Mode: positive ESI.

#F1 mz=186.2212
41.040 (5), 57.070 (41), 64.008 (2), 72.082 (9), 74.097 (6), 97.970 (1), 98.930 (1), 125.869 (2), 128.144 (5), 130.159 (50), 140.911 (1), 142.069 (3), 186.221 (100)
Composition C12H28N+; not identified further. Class: Organonitrogen compounds.
Peaks: 57.070: C4H9+; 74.097: C4H12N+; 128.144: C8H18N+ (loss of C4H10); 130.159: C8H20N+ (loss of C4H8); 186.221: precursor

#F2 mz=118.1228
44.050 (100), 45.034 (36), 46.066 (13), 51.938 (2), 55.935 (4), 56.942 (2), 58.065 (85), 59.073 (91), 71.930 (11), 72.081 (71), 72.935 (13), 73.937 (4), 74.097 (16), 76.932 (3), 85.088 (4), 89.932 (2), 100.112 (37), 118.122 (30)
[M+H]+ of C6H15NO. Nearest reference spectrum N,N-Diethylethanolamine, CCN(CC)CCO; the fit is partial, so an isomer is as likely. (Organonitrogen compounds). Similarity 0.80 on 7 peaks.
Peaks: 44.050: C2H6N+ (loss of C4H10O); 45.034: C2H5O+ (loss of C4H11N); 46.066: C2H8N+ (loss of C4H8O); 58.065: C3H8N+ (loss of C3H8O); 72.081: C4H10N+ (loss of C2H6O); 74.097: C4H12N+ (loss of C2H4O); 100.112: C6H14N+ (loss of H2O); 118.122: precursor

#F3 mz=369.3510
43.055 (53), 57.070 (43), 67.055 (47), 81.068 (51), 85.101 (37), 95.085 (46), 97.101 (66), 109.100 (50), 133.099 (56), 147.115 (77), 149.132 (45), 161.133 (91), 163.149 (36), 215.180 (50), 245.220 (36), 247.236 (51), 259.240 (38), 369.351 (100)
Composition C27H45+; not identified further.
Peaks: 43.055: C3H7+; 57.070: C4H9+; 67.055: C5H7+; 85.101: C6H13+; 95.085: C7H11+; 97.101: C7H13+; 149.132: C11H17+; 161.133: C12H17+; 215.180: C16H23+; 259.240: C19H31+; 369.351: precursor

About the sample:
Organism: Homo sapiens
Instrument: 6545 Q-TOF LC/MS
Dataset: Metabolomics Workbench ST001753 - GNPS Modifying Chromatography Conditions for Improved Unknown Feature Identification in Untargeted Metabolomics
